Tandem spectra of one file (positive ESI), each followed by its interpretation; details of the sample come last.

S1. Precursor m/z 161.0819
54.0345 23 C3H4N+
67.0296 5 C3H3N2+ (C5H6N2 lost)
68.0500 11 C4H6N+ (C4H3N3 lost)
79.0295 20 C4H3N2+ (C4H6N2 lost)
80.0373 43 C4H4N2+•
81.0451 25 C4H5N2+ (C4H4N2 lost)
82.0529 24
93.0450 22 C5H5N2+ (C3H4N2 lost)
95.0606 11 C5H7N2+ (C3H2N2 lost)
97.0762 9
107.0604 5 C6H7N2+ (C2H2N2 lost)
119.0603 7 C7H7N2+ (CH2N2 lost)
120.0555 83 C6H6N3+ (C2H3N lost)
121.0633 100 C6H7N3+•
122.0711 55 C6H8N3+ (C2HN lost)
123.0790 24
133.0632 7
134.0710 16 C7H8N3+ (HCN lost)
136.0866 25
138.0659 20
140.0815 7
161.0818 96 C8H9N4+ precursor
What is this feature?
The ion is C8H9N4+. RT 483 s.

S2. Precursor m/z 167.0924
109.0761 7 C6H9N2+ (CH2N2O lost)
124.0869 6 C6H10N3+ (HNCO lost)
125.0821 100 C5H9N4+ (C2H2O lost)
126.0854 7
149.0819 5 C7H9N4+ (H2O lost)
150.1023 11
167.0924 8 C7H11N4O+ precursor
Best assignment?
The ion is C7H11N4O+. Class: Organonitrogen compounds. RT 485 s.

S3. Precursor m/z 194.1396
59.0610 35 C2H7N2+
70.0657 37 C4H8N+
83.0608 51 C4H7N2+
85.0764 39 C4H9N2+
95.0607 34 C5H7N2+ (C4H9N3 lost)
97.0764 37 C5H9N2+ (C4H7N3 lost)
98.0716 22 C4H8N3+ (C5H8N2 lost)
109.0762 43 C6H9N2+ (C3H7N3 lost)
110.0714 44 C5H8N3+ (C4H8N2 lost)
111.0918 72 C6H11N2+ (C3H5N3 lost)
112.0870 97 C5H10N3+ (C4H6N2 lost)
124.0870 37 C6H10N3+ (C3H6N2 lost)
136.0867 100 C7H10N3+ (C2H6N2 lost)
137.1070 30 C8H13N2+ (CH3N3 lost)
138.1024 34 C7H12N3+ (C2H4N2 lost)
149.0819 52 C7H9N4+ (C2H7N lost)
150.1023 44 C8H12N3+ (CH4N2 lost)
151.0976 40 C7H11N4+ (C2H5N lost)
152.1179 40 C8H14N3+ (CH2N2 lost)
153.1133 57 C7H13N4+ (C2H3N lost)
177.1132 80
194.1397 74 C9H16N5+ precursor
What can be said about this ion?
The ion is C9H16N5+. RT 486 s.

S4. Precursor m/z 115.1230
55.0550 15 C4H7+ (C2H8N2 lost)
56.0502 46 C3H6N+ (C3H9N lost)
58.0658 24 C3H8N+ (C3H7N lost)
59.0373 26
59.0611 20 C2H7N2+ (C4H8 lost)
60.0451 9
67.0297 12
70.0657 65 C4H8N+ (C2H7N lost)
71.0610 24 C3H7N2+ (C3H8 lost)
71.0691 9
72.0813 95 C4H10N+ (C2H5N lost)
73.0766 100 C3H9N2+ (C3H6 lost)
74.0606 21
75.0109 8
75.0558 12
85.0401 7
87.0920 9 C4H11N2+ (C2H4 lost)
97.0763 66
98.0603 19
98.0797 13
98.0967 20 C6H12N+ (NH3 lost)
115.1229 18 C6H15N2+ precursor
Which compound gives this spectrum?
C6H15N2+; most likely C6H14N2 as [M+H]+. No structure assigned. RT 488 s.

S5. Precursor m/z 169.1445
56.0502 17 C3H6N+
58.0658 13 C3H8N+
59.0611 54 C2H7N2+
70.0657 16 C4H8N+ (C4H9N3 lost)
72.0813 12 C4H10N+ (C4H7N3 lost)
83.0608 59 C4H7N2+ (C4H10N2 lost)
84.0811 16 C5H10N+ (C3H7N3 lost)
85.0764 24 C4H9N2+ (C4H8N2 lost)
97.0763 18 C5H9N2+ (C3H8N2 lost)
98.0715 19 C4H8N3+ (C4H9N lost)
100.1123 12 C6H14N+ (C2H3N3 lost)
110.0714 16 C5H8N3+ (C3H9N lost)
111.0918 100 C6H11N2+ (C2H6N2 lost)
112.0868 11 C5H10N3+ (C3H7N lost)
124.0868 92 C6H10N3+ (C2H7N lost)
125.0708 11
125.0822 12 C5H9N4+ (C3H8 lost)
125.1073 14 C7H13N2+ (CH4N2 lost)
126.0856 14
126.1025 16 C6H12N3+ (C2H5N lost)
152.1179 19 C8H14N3+ (NH3 lost)
169.1444 31 C8H17N4+ precursor
What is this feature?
The ion is C8H17N4+. RT 490 s.

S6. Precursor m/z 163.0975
54.0346 16 C3H4N+
59.0610 25 C2H7N2+
68.0501 6 C4H6N+ (C4H5N3 lost)
81.0452 27 C4H5N2+ (C4H6N2 lost)
82.0530 23
83.0608 41 C4H7N2+ (C4H4N2 lost)
95.0608 15 C5H7N2+ (C3H4N2 lost)
97.0763 13 C5H9N2+ (C3H2N2 lost)
107.0606 16 C6H7N2+ (C2H4N2 lost)
110.0712 7 C5H8N3+ (C3H3N lost)
121.0760 10 C7H9N2+ (CH2N2 lost)
122.0712 65 C6H8N3+ (C2H3N lost)
123.0790 24 C6H9N3+•
123.0915 8 C7H11N2+ (CN2 lost)
124.0629 5
124.0826 6
124.0868 40 C6H10N3+ (C2HN lost)
136.0868 21 C7H10N3+ (HCN lost)
137.0705 17
140.0816 8
148.0866 22
163.0975 100 C8H11N4+ precursor
Which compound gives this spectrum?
The ion is C8H11N4+. RT 494 s.

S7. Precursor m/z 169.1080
59.0610 37 C2H7N2+
60.0563 10
70.0657 7 C4H8N+ (C3H5N3O lost)
83.0608 15 C4H7N2+ (C3H6N2O lost)
84.0561 14 C3H6N3+ (C4H7NO lost)
84.0811 8 C5H10N+ (C2H3N3O lost)
85.0764 43 C4H9N2+ (C3H4N2O lost)
86.0716 8 C3H8N3+ (C4H5NO lost)
98.0715 8 C4H8N3+ (C3H5NO lost)
100.1124 15
109.0762 16 C6H9N2+ (CH4N2O lost)
110.0713 17 C5H8N3+ (C2H5NO lost)
111.0554 7 C5H7N2O+ (C2H6N2 lost)
111.0918 41 C6H11N2+ (CH2N2O lost)
112.0870 8 C5H10N3+ (C2H3NO lost)
124.0869 100 C6H10N3+ (CH3NO lost)
125.0902 7
126.1025 12 C6H12N3+ (HNCO lost)
127.0865 7 C6H11N2O+ (CH2N2 lost)
127.0976 8 C5H11N4+ (C2H2O lost)
128.0817 8 C5H10N3O+ (C2H3N lost)
169.1081 15 C7H13N4O+ precursor
Identity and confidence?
The ion is C7H13N4O+. RT 496 s.

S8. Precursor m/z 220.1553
58.0658 34 C3H8N+
85.0764 26 C4H9N2+
109.0761 20 C6H9N2+
110.0714 47 C5H8N3+
111.0918 75 C6H11N2+
112.0870 100 C5H10N3+
118.0862 55
119.0492 28
135.9695 25
136.0869 32 C7H10N3+ (C4H8N2 lost)
137.0819 22 C6H9N4+ (C5H9N lost)
138.1025 39 C7H12N3+ (C4H6N2 lost)
153.9800 62
154.9878 25
162.1021 28 C9H12N3+ (C2H6N2 lost)
163.0974 18 C8H11N4+ (C3H7N lost)
175.9617 40
177.1129 19
178.1223 28
179.1288 19 C9H15N4+ (C2H3N lost)
198.9776 52
220.1553 45 C11H18N5+ precursor
Best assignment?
The ion is C11H18N5+. This ion alone may not settle the call. RT 496 s.

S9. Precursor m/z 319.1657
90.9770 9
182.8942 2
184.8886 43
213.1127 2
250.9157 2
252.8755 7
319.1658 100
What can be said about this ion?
Unassigned. RT 498 s.

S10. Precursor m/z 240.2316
55.0549 14 C4H7+
57.0705 8 C4H9+
60.0450 24 C2H6NO+
69.0704 41 C5H9+
71.0860 7 C5H11+
83.0859 26 C6H11+
85.1015 9 C6H13+
90.9769 6
97.1014 24 C7H13+
98.1048 3
100.1123 3 C6H14N+
111.1169 23 C8H15+
112.1202 3
125.1323 8 C9H17+
131.9740 5
159.9688 7
177.9794 4
181.1946 5 C13H25+ (C2H5NO lost)
198.2211 49 C13H28N+ (C2H2O lost)
199.2246 6
240.2315 100 C15H30NO+ precursor
Identity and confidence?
The ion is C15H30NO+. RT 501 s.

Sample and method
Organism: Homo sapiens
Instrument: Q Exactive
Material: blood plasma
Title: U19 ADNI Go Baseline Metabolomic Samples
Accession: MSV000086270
